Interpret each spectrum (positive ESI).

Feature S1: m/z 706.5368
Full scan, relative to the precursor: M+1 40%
STRONG, over 33%: 184.073 [C5H15NO4P+] | WEAK, up to 8%: 86.097 125.000 706.537 [C38H77NO8P+ precursor]
Result: Lipid PC 30:0 (C38H76NO8P, [M+H]+); chains and positions are not fixed. Confidence 0.93. Retention time: 8.4 min. CE 25.

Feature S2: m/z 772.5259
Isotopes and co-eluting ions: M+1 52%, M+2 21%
STRONG, over 33%: 184.073 [C5H15NO4P+] 385.273 [C18H42O6P+] | MEDIUM, 8 to 33%: 81.070 [C6H9+] 91.055 [C7H7+] 93.070 [C7H9+] 95.086 [C7H11+] 185.076 186.077 388.260 [C24H36O4+•] | WEAK, up to 8%: 79.055 [C6H7+] 105.070 [C8H9+] 107.086 [C8H11+] 119.085 [C9H11+] 133.101 [C10H13+]
Result: Ion formula C45H75NO7P+; adduct and structure open. Likely class: Glycerophospholipids. Confidence 0.99. Retention time: 8.4 min. CE 25.

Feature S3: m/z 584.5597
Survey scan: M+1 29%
STRONG, over 33%: 584.560 [C36H74NO4+ precursor] | MEDIUM, 8 to 33%: 300.289 [C18H38NO2+] 311.294 [C20H39O2+] | WEAK, up to 8%: 146.133 146.148 283.263 [C18H35O2+] 318.298 328.320 [C20H42NO2+] 522.525 [C34H68NO2+]
Result: Best ion formula, uncertain: C36H74NO4+. Confidence 0.73. Retention time: 8.5 min. CE 25.

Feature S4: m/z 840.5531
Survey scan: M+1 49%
STRONG, over 33%: 699.533 | MEDIUM, 8 to 33%: 91.055 [C7H7+] | WEAK, up to 8%: 79.055 [C6H7+] 81.070 [C6H9+] 93.070 [C7H9+] 95.086 [C7H11+] 105.070 [C8H9+] 107.086 [C8H11+] 117.070 [C9H9+] 119.085 [C9H11+] 121.101 131.085 [C10H11+] 133.101 [C10H13+] 145.101 [C11H13+]
Result: Lipid: PE 44:10 (C49H78NO8P, [M+H]+). Sum composition; the individual chains are not resolved. Retention time: 8.4 min. CE 25.

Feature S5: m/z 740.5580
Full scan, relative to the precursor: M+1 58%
STRONG, over 33%: 184.073 [C5H15NO4P+] | MEDIUM, 8 to 33%: 599.495 | WEAK, up to 8%: 81.070 86.097 [C5H12N+] 95.086 119.086 125.000 313.273 [C19H37O3+] 314.276 315.279 557.452 597.482 598.493 740.554 [C42H79NO7P+ precursor]
Result: ether phosphatidylcholine; PC O-34:4; C42H78NO7P; [M+H]+. Sum composition; the individual chains are not resolved. Retention time: 8.2 min. CE 25.

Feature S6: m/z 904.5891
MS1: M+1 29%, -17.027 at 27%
STRONG, over 33%: 627.534 [C41H71O4+] | WEAK, up to 8%: 81.070 [C6H9+] 83.086 93.070 95.086 [C7H11+] 107.086 109.101 [C8H13+] 121.101 [C9H13+] 135.117 163.148 265.252 [C18H33O+] 293.210 [C18H29O3+] 603.532 605.551 [C39H73O4+]
Result: PI 38:4, C47H83O13P, [M+NH4]+; phosphatidylinositol by its class-specific fragments. Sum composition; the individual chains are not resolved. Retention time: 8.0 min. CE 25.

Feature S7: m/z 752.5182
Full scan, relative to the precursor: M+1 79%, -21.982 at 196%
STRONG, over 33%: 623.503 | MEDIUM, 8 to 33%: 81.070 [C6H9+] 95.086 [C7H11+] 146.981 [C2H5NaO4P+] 169.026 184.073 313.272 563.501 [C34H68NaO4+] 569.451 611.497 693.447 [C37H67NaO8P+] 752.520 [C40H76NNaO8P+ precursor] | WEAK, up to 8%: 93.070 [C7H9+] 109.101 [C8H13+]
Result: Ion formula C40H76NNaO8P+; adduct and structure open. Likely class: Glycerophospholipids. Another ion of the same compound would help confirm this. Confidence 0.98. Retention time: 8.2 min. CE 25.

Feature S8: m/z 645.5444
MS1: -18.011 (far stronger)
STRONG, over 33%: 269.225 287.236 [C20H31O+] 341.304 [C21H41O3+] | MEDIUM, 8 to 33%: 95.086 [C7H11+] 189.164 [C14H21+] 203.179 [C15H23+] 259.241 301.216 [C20H29O2+] 361.274 [C23H37O3+] 645.539 [C41H73O5+ precursor] | WEAK, up to 8%: 121.101 [C9H13+] 171.116 [C13H15+] 175.147 [C13H19+] 627.531
Result: Likely formula C41H72O5 ([M+H]+, ion C41H73O5+). Likely class: Glycerolipids. Confidence 0.99. Retention time: 8.6 min. CE 25.

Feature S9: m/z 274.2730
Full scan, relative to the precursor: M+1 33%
STRONG, over 33%: 274.273 [C16H36NO2+ precursor] | WEAK, up to 8%: 106.087 [C4H12NO2+] 110.950 256.263 [C16H34NO+]
Result: Ion formula C16H36NO2+; adduct and structure open. Confidence 1.00. Retention time: 8.1 min. CE 25.
Ranked candidates: Palmitic acid, CCCCCCCCCCCCCCCC(=O)O as [M+NH4]+ 0.30; Lauryldiethanolamine, CCCCCCCCCCCCN(CCO)CCO as [M+H]+ 0.07; not listed 0.63

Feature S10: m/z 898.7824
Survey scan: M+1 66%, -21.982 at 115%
STRONG, over 33%: 599.503 [C39H67O4+] 601.518 [C39H69O4+] | MEDIUM, 8 to 33%: 81.070 [C6H9+] 95.086 [C7H11+] 109.101 [C8H13+] 184.073 263.237 [C18H31O+] 577.518 [C37H69O4+] 625.511 | WEAK, up to 8%: 83.086 [C6H11+] 121.101 [C9H13+] 123.116 [C9H15+] 339.289 [C21H39O3+] 575.504 [C37H67O4+]
Result: Likely formula C57H100O6 ([M+NH4]+, ion C57H104NO6+). Likely class: Glycerolipids. Confidence 0.97. Retention time: 8.1 min. CE 25.

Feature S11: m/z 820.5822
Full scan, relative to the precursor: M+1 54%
STRONG, over 33%: 184.073 [C5H15NO4P+] | WEAK, up to 8%: 86.097 [C5H12N+] 125.000 162.955 185.076 761.449 820.590 [C47H83NO8P+ precursor]
Result: Ion formula C47H83NO8P+; adduct and structure open. Likely class: Glycerophospholipids. Confidence 0.99. Retention time: 8.2 min. CE 25.

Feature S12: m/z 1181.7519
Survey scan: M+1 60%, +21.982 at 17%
STRONG, over 33%: 264.268 [C18H34N+] 548.539 | MEDIUM, 8 to 33%: 274.091 [C11H16NO7+] 282.278 530.528 710.592 [C42H80NO7+] | WEAK, up to 8%: 167.034 252.268 [C17H34N+] 284.294 292.102 [C11H18NO8+] 518.529 532.543 595.468 872.643
Result: Likely formula C59H108N2O21 ([M+H]+, ion C59H109N2O21+). Likely class: Sphingolipids. Confidence 0.96. Retention time: 8.2 min. CE 25.
Ranked candidates for C59H108N2O21 [M+H]+: GM3 d18:1/18:0, CCCCCCCCCCCCCC=CC(O)C(COC1OC(CO)C(OC2OC(CO)C(O)C(OC3(C(=O)O)CC(O)C(NC(C)=O)C(C(O)C(O)CO)O3)C2O)C(O)C1O)NC(=O)CCCCCCCCCCCCCCCCC 0.49; CCCCCCCCCCCCCC=CC(O)C(COC1OC(CO)C(OC2OC(COC3(C(=O)O)CC(O)C(NC(C)=O)C(C(O)C(O)CO)O3)C(O)C(O)C2O)C(O)C1O)NC(=O)CCCCCCCCCCCCCCCCC 0.08; CCCCCCCCCCCCCC=CC(O)C(COC1OC(CO)C(OC2OC(CO)C(O)C(OC3C(C(=O)O)OC(C(O)C(O)CO)C(NC(C)=O)C3O)C2O)C(O)C1O)NC(=O)CCCCCCCCCCCCCCCCC 0.04; not listed 0.39

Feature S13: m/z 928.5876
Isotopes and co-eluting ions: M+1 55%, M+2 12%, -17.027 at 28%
STRONG, over 33%: 651.534 | WEAK, up to 8%: 79.055 81.070 85.102 91.055 93.070 95.086 [C7H11+] 97.101 105.070 109.101 119.086 131.085 341.304 [C21H41O3+] 625.509
Result: [M+NH4]+ of PI 40:6, C49H83O13P (rule-based lipid annotation). Only the total of carbons and double bonds is known. Retention time: 8.3 min. CE 25.

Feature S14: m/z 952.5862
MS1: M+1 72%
STRONG, over 33%: 649.518 | MEDIUM, 8 to 33%: 220.036 [C7H11NO5P+] | WEAK, up to 8%: 79.055 81.070 91.055 93.070 95.086 [C7H11+] 109.101 119.086 121.101 135.117 188.091 [C8H14NO4+] 265.252 339.288
Result: Ion formula C51H87NO13P+; adduct and structure open. Likely class: Glycerophospholipids. Confidence 0.93. Retention time: 8.4 min. CE 25.

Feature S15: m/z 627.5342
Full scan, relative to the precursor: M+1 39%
STRONG, over 33%: 627.534 [C41H71O4+ precursor] | MEDIUM, 8 to 33%: 81.070 [C6H9+] 83.086 [C6H11+] 93.070 [C7H9+] 95.086 [C7H11+] 97.101 [C7H13+] 107.086 [C8H11+] 109.101 [C8H13+] 121.101 [C9H13+] 135.117 [C10H15+] 163.148 [C12H19+] | WEAK, up to 8%: 79.055 [C6H7+] 149.132 [C11H17+] 265.252 [C18H33O+]
Result: Likely formula C41H72O5 ([M+H-H2O]+, ion C41H71O4+). Likely class: Glycerolipids. Confidence 0.96. Retention time: 8.1 min. CE 25.

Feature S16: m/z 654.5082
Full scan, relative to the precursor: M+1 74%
STRONG, over 33%: 309.242 | MEDIUM, 8 to 33%: 81.070 [C6H9+] 91.055 [C7H7+] 93.070 [C7H9+] 95.086 [C7H11+] 109.101 [C8H13+] 119.086 [C9H11+] 121.101 [C9H13+] 133.101 [C10H13+] 385.273 | WEAK, up to 8%: 79.055 [C6H7+] 107.086 [C8H11+] 123.117 [C9H15+] 131.085 [C10H11+]
Result: Level 3: DG 16:2_22:6 | C41H64O5 | [M+NH4]+. Retention time: 8.6 min. CE 25.

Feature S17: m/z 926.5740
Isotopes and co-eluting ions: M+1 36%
STRONG, over 33%: 623.502 | MEDIUM, 8 to 33%: 220.036 [C7H11NO5P+] | WEAK, up to 8%: 81.070 91.054 93.070 95.086 [C7H11+] 105.070 109.101 119.085 131.085 188.091 [C8H14NO4+] 239.236 313.273 842.531
Result: Ion formula C49H85NO13P+; adduct and structure open. Likely class: Glycerophospholipids. Confidence 0.95. Retention time: 8.3 min. CE 25.

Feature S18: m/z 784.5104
STRONG, over 33%: 184.073 [C5H15NO4P+] | MEDIUM, 8 to 33%: 313.273 599.503 [C39H67O4+] | WEAK, up to 8%: 81.070 86.097 [C5H12N+] 91.055 95.086 119.086 125.000 185.076 186.077 187.081 203.179 341.304
Result: Lipid PS 36:4 (C42H74NO10P, [M+H]+); chains and positions are not fixed. Confidence 0.93. Retention time: 7.9 min. CE 25.

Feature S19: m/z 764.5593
STRONG, over 33%: 184.073 [C5H15NO4P+] | MEDIUM, 8 to 33%: 623.502 | WEAK, up to 8%: 81.070 86.097 [C5H12N+] 91.055 93.070 95.086 109.101 119.085 121.101 125.000 337.273 339.289 764.557 [C44H79NO7P+ precursor]
Result: Likely formula C44H78NO7P ([M+H]+, ion C44H79NO7P+). Likely class: Glycerophospholipids. Confidence 0.95. Retention time: 8.3 min. CE 25.

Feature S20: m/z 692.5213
STRONG, over 33%: 184.073 [C5H15NO4P+] | WEAK, up to 8%: 86.097 125.000 185.076 186.078 692.522 [C37H75NO8P+ precursor]
Result: PC 29:0, C37H74NO8P, [M+H]+; phosphatidylcholine by its class-specific fragments. Only the total of carbons and double bonds is known. Retention time: 7.8 min. CE 25.

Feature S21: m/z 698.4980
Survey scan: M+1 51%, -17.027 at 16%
STRONG, over 33%: 119.085 [C9H11+] | WEAK, up to 8%: 91.055 111.044 129.054 133.065 135.080 413.324 681.473 [C42H65O7+]
Result: Best ion formula, uncertain: C42H68NO7+. Confidence 0.72. Retention time: 8.0 min. CE 25.

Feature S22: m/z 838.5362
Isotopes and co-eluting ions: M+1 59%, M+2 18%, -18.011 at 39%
STRONG, over 33%: 697.518 | MEDIUM, 8 to 33%: 79.055 [C6H7+] 91.055 [C7H7+] 93.070 [C7H9+] 105.070 [C8H9+] 119.086 [C9H11+] | WEAK, up to 8%: 81.070 [C6H9+] 95.086 [C7H11+] 107.086 [C8H11+] 117.070 [C9H9+] 121.101 131.085 [C10H11+] 133.101 [C10H13+] 145.101 [C11H13+]
Result: Level 3: PE 44:11 | C49H76NO8P | [M+H]+. Only the total of carbons and double bonds is known. Retention time: 8.0 min. CE 25.

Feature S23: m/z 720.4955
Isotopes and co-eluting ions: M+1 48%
STRONG, over 33%: 184.073 [C5H15NO4P+] | MEDIUM, 8 to 33%: 185.076 385.273 [C18H42O6P+] | WEAK, up to 8%: 79.055 81.070 86.097 91.055 93.070 95.086 104.107 125.000 238.252 251.236 336.229
Result: Best ion formula, uncertain: C41H71NO7P+. Likely class: Glycerophospholipids. Confidence 0.75. Retention time: 8.0 min. CE 25.

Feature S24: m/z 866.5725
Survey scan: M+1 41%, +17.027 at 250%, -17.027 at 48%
STRONG, over 33%: 184.073 [C5H15NO4P+] 589.518 [C38H69O4+] | WEAK, up to 8%: 81.070 [C6H9+] 83.086 86.097 95.086 [C7H11+] 102.128 [C6H16N+] 109.101 123.117 185.077 301.222 624.503 683.499 807.576
Result: Precursor ion composition C44H85NO13P+; no structure assigned. Retention time: 8.2 min. CE 25.

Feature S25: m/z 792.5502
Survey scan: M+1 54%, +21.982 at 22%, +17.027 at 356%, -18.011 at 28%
STRONG, over 33%: 184.073 [C5H15NO4P+] 623.502 | MEDIUM, 8 to 33%: 170.057 [C4H13NO4P+] | WEAK, up to 8%: 79.055 81.070 [C6H9+] 86.097 [C5H12N+] 91.055 [C7H7+] 93.070 95.086 [C7H11+] 109.101 119.086 131.085 239.237 313.273
Result: Ion formula C45H79NO8P+; adduct and structure open. Likely class: Glycerophospholipids. Confidence 0.99. Retention time: 8.5 min. CE 25.

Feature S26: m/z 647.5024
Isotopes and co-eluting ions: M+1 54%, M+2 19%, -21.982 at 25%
STRONG, over 33%: 81.070 [C6H9+] 91.055 [C7H7+] 93.070 [C7H9+] 95.086 [C7H11+] 647.502 [C41H68NaO4+ precursor] | MEDIUM, 8 to 33%: 79.055 [C6H7+] 105.070 [C8H9+] 107.086 [C8H11+] 109.101 [C8H13+] 117.070 [C9H9+] 119.086 [C9H11+] 121.101 [C9H13+] 131.085 [C10H11+] 133.101 [C10H13+]
Result: Ion formula C41H68NaO4+; adduct and structure open. Another ion of the same compound would help confirm this. Confidence 0.90. Retention time: 7.8 min. CE 25.

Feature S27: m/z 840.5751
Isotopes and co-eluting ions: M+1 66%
STRONG, over 33%: 651.534 | MEDIUM, 8 to 33%: 184.073 [C5H15NO4P+] 699.533 [C40H76O7P+] | WEAK, up to 8%: 79.055 [C6H7+] 81.070 [C6H9+] 91.054 [C7H7+] 93.070 [C7H9+] 95.086 [C7H11+] 105.070 [C8H9+] 119.085 [C9H11+] 131.085 [C10H11+] 341.304 [C21H41O3+] 655.550 [C39H75O7+] 782.569 [C44H81NO8P+]
Result: Best ion formula, uncertain: C46H83NO10P+. Likely class: Glycerophospholipids. Confidence 0.86. Retention time: 8.6 min. CE 25.

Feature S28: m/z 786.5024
STRONG, over 33%: 184.073 185.076 186.077 [C8H12NO4+] | MEDIUM, 8 to 33%: 187.081 645.484 | WEAK, up to 8%: 86.097 [C5H12N+] 87.100 120.966 125.000 164.008 [C2H8NNaO4P+] 188.082 623.503 743.461 [C41H69NaO8P+]
Result: Ion formula C43H74NNaO8P+; adduct and structure open. Likely class: Glycerophospholipids. Another ion of the same compound would help confirm this. Confidence 0.96. Retention time: 8.7 min. CE 25.

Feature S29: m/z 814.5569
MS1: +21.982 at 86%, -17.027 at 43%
STRONG, over 33%: 184.073 [C5H15NO4P+] 625.518 | MEDIUM, 8 to 33%: 339.289 [C21H39O3+] 631.470 [C35H68O7P+] 673.512 | WEAK, up to 8%: 81.070 [C6H9+] 86.097 93.070 [C7H9+] 95.086 [C7H11+] 119.085 [C9H11+] 121.101 203.180 [C15H23+] 301.234 755.456
Result: Ion formula C44H81NO10P+; adduct and structure open. Likely class: Glycerophospholipids. Confidence 0.94. Retention time: 7.8 min. CE 25.

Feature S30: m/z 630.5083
STRONG, over 33%: 337.273 | MEDIUM, 8 to 33%: 81.070 [C6H9+] 95.086 [C7H11+] 109.101 [C8H13+] 119.085 [C9H11+] 121.101 [C9H13+] 133.101 [C10H13+] 147.116 [C11H15+] 161.132 [C12H17+] 241.195 [C18H25+] 259.205 [C18H27O+] 301.230 333.241 342.306
Result: Level 3: DG 18:2_18:4 | C39H64O5 | [M+NH4]+. Chain lengths come from the fragments; sn-positions and double-bond positions are open. Retention time: 8.7 min. CE 25.

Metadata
Species: Mus musculus
Mass spectrometer: Thermo Q Exactive Plus Orbitrap
Study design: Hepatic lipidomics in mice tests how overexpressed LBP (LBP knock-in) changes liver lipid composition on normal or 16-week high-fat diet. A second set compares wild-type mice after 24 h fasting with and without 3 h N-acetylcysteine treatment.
This injection: method: positive mode, reversed phase C18; time: 3 h NAC; genotype: wild type; treatment: 24 h fasting then N-acetylcysteine; material: liver
Study: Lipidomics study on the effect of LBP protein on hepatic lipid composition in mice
